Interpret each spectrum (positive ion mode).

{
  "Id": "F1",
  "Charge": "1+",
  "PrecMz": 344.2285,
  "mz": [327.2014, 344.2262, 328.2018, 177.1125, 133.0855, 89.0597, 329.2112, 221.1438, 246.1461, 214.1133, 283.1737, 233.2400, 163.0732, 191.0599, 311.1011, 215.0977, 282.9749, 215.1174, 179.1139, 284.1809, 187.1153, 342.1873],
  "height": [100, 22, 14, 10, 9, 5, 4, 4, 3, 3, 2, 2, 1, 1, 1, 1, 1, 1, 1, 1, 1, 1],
  "ion": ["C14H31O8+ (NH3 lost)", "precursor", "", "C8H17O4+ (piece *CCOCCOCCOCCO)", "C6H13O3+ (piece *CCOCCOCCO)", "C4H9O2+ (piece *CCOCCO)", "", "", "", "", "", "", "", "", "", "", "", "", "", "", "", ""]
}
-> heptaethylene glycol, OCCOCCOCCOCCOCCOCCOCCO; C14H30O8, [M+NH4]+. No standard was run. Class: Organooxygen compounds. Confidence 0.96. Elutes at 2.3 min.
Possible structures for C14H30O8 [M+NH4]+ (probability): 96% heptaethylene glycol, OCCOCCOCCOCCOCCOCCOCCO | 4% none of these

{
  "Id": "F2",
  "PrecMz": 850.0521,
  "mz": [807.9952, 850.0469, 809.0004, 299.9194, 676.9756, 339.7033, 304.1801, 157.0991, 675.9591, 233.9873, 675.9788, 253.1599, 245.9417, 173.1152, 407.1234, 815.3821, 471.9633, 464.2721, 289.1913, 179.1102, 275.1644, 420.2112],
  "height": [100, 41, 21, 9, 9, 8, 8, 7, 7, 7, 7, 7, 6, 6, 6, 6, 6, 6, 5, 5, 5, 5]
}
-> Unknown. Elutes at 3.8 min.

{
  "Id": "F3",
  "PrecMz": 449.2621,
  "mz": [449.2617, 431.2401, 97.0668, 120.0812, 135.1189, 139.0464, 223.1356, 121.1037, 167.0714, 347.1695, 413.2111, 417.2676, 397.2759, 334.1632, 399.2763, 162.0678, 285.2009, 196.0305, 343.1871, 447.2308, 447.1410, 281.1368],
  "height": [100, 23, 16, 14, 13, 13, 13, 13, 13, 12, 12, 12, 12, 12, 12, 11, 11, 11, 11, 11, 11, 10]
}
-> Unassigned. Elutes at 4.6 min.

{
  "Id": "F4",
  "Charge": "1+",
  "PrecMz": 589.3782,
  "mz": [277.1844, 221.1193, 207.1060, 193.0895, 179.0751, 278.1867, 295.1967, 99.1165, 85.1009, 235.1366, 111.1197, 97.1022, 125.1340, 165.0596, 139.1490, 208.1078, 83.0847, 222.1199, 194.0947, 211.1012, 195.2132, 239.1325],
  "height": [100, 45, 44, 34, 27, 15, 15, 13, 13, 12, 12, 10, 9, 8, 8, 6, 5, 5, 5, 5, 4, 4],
  "ion": ["C14H29O3S+", "C10H21O3S+", "C9H19O3S+", "C8H17O3S+", "", "", "", "C7H15+", "C6H13+", "C11H23O3S+", "", "C7H13+", "", "", "C10H19+", "", "C6H11+", "", "", "C8H19O4S+", "", "C10H23O4S+"]
}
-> Composition C28H61O8S2+; not identified further. Confidence 0.96. Elutes at 4.8 min.

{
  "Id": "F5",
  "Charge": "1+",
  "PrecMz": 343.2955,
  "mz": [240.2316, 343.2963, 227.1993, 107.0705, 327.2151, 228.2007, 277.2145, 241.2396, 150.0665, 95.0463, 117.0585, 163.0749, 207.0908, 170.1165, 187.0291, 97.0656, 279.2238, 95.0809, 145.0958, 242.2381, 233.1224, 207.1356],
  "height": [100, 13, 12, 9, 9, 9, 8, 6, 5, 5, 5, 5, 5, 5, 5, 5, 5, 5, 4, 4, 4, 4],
  "ion": ["C15H30NO+ (C4H9NO2 lost)", "precursor", "C14H27O2+ (C5H12N2O lost)", "C4H11O3+", "", "", "", "", "", "", "", "C10H11O2+ (C9H28N2O lost)", "", "C9H16NO2+ (C10H23NO lost)", "", "C6H9O+", "", "", "C6H13N2O2+ (C13H26O lost)", "", "", ""]
}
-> Composition C19H39N2O3+; not identified further. Confidence 0.95. Elutes at 5.1 min.

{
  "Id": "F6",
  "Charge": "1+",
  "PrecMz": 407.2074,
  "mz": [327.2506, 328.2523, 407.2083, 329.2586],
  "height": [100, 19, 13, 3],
  "ion": ["C17H36NaO4+ (SO3 lost)", "", "precursor", ""]
}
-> Likely formula C17H36O7S ([M+Na]+, ion C17H36NaO7S+). Class: Organic sulfuric acids and derivatives. Confidence 0.94. Elutes at 5.4 min.
Possible structures for C17H36O7S [M+Na]+ (probability): 46% 2-[2-(2-undecoxyethoxy)ethoxy]ethyl hydrogen sulfate, CCCCCCCCCCCOCCOCCOCCOS(=O)(=O)O | 54% none of these

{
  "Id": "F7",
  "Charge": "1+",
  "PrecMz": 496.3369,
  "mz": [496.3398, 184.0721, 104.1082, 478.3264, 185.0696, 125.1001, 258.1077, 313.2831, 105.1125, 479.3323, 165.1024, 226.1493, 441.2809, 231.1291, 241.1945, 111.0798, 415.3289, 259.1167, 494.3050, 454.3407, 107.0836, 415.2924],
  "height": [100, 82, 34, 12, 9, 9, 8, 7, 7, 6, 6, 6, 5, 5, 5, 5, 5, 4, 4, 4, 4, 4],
  "ion": ["precursor", "C5H15NO4P+", "", "C24H49NO6P+ (H2O lost)", "", "", "C8H21NO6P+", "", "", "", "", "", "", "", "C18H25+", "C7H11O+", "", "", "", "", "", ""]
}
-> [M+H]+ of LPC 16:0, C24H50NO7P (rule-based lipid annotation). Elutes at 5.9 min.

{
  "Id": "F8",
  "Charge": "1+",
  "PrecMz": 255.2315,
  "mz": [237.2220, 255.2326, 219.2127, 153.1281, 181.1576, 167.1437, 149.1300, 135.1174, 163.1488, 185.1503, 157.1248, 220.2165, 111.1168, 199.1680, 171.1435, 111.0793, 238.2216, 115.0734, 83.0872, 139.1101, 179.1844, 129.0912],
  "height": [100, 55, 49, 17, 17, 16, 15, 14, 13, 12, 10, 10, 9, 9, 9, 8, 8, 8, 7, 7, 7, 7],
  "ion": ["C16H29O+ (H2O lost)", "precursor", "", "C10H17O+ (C6H14O lost)", "C12H21O+ (C4H10O lost)", "C11H19O+ (C5H12O lost)", "", "C10H15+ (C6H16O2 lost)", "", "", "", "", "C8H15+ (C8H16O2 lost)", "C12H23O2+ (C4H8 lost)", "", "C7H11O+ (C9H20O lost)", "", "", "", "", "", "C7H13O2+ (C9H18 lost)"]
}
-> Composition C16H31O2+; not identified further. Class: Lactones. Confidence 1.00. Elutes at 6.1 min.
Possible structures for C16H30O2 [M+H]+ (probability): 7% 5-hexadecanolide, CCCCCCCCCCCC1CCCC(=O)O1 | 4% 5-Dodecyldihydro-2(3H)-furanone, CCCCCCCCCCCCC1CCC(=O)O1 | 89% none of these

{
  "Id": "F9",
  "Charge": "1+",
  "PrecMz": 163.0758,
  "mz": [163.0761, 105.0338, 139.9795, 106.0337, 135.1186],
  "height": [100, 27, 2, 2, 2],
  "ion": ["precursor", "C7H5O+ (C3H6O lost)", "", "", ""]
}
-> Composition C10H11O2+; not identified further. Possibly formed in the source. Confidence 0.91. Elutes at 6.1 min.

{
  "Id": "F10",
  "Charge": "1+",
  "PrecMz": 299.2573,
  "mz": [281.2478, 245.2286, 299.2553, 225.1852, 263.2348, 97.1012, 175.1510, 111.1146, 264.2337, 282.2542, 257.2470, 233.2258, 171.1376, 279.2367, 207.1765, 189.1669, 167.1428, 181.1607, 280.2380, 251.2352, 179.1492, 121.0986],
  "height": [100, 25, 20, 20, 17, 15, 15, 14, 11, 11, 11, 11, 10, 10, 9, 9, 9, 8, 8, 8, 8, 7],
  "ion": ["C18H33O2+ (H2O lost)", "", "precursor", "C14H25O2+ (C4H10O lost)", "C18H31O+ (2 H2O lost)", "C7H13+", "", "", "", "", "C16H33O2+ (C2H2O lost)", "C17H29+ (CH6O3 lost)", "C10H19O2+ (C8H16O lost)", "", "", "", "C11H19O+ (C7H16O2 lost)", "", "", "C17H31O+ (CH4O2 lost)", "", ""]
}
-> Composition C18H35O3+; not identified further. Confidence 0.99. Elutes at 6.5 min.
Possible structures for C18H34O3 [M+H]+ (probability): 25% FA 18:1+1O, CCCCCCCCC1OC1CCCCCCCC(=O)O | 5% octadeca-1,8-diene-3,10,12-triol, C=CC(O)CCCCC=CC(O)CC(O)CCCCCC | 4% 10-Oxooctadecanoic acid, CCCCCCCCC(=O)CCCCCCCCC(=O)O | 66% none of these

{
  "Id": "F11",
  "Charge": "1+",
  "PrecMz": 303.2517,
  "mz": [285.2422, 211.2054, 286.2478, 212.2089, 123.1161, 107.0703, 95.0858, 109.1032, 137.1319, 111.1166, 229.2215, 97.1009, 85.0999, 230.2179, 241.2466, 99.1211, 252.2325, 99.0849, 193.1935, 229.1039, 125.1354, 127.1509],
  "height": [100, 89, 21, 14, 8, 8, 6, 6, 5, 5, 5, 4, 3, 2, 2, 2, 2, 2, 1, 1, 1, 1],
  "ion": ["C17H33O3+ (H2O lost)", "C14H27O+ (C3H8O3 lost)", "", "", "C9H15+ (C8H20O4 lost)", "", "C7H11+", "", "C10H17+ (C7H18O4 lost)", "C8H15+ (C9H20O4 lost)", "", "C7H13+", "C6H13+", "", "", "", "", "", "C14H25+ (C3H10O4 lost)", "", "", ""]
}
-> [M+H]+ of MG 14:0, C17H34O4; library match, given at the level the spectrum supports. The spectrum gives chain length, not branching or attachment site. Class: monoacylglycerol. Elutes at 6.5 min.

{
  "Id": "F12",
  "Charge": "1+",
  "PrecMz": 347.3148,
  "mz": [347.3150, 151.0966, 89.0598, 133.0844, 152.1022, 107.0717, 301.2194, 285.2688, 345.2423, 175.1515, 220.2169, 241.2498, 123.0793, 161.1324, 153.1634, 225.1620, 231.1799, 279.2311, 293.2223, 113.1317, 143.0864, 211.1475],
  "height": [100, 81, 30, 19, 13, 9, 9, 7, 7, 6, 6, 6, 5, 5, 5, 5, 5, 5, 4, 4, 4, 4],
  "ion": ["precursor", "C6H15O4+ (C14H28 lost)", "", "", "", "", "", "", "", "", "", "", "C8H11O+", "C12H17+ (C8H26O4 lost)", "C11H21+ (C9H22O4 lost)", "", "", "", "", "C8H17+", "", ""]
}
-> Likely formula C20H42O4 ([M+H]+, ion C20H43O4+). Class: Organooxygen compounds. Confidence 0.96. Elutes at 6.6 min.
Possible structures for C20H42O4 [M+H]+ (probability): 38% 2-[2-(2-tetradecoxyethoxy)ethoxy]ethanol, CCCCCCCCCCCCCCOCCOCCOCCO | 3% 2-[2-(2-tetradecan-7-yloxyethoxy)ethoxy]ethanol, CCCCCCCC(CCCCCC)OCCOCCOCCO | 59% none of these

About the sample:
Organism: Homo sapiens
Instrument: maXis
Preparation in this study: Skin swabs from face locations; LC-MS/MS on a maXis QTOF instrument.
Sample metadata: treatment: Colgate facial cleanser; material: facial skin swab; time: day 14, 24 hours after use
Title: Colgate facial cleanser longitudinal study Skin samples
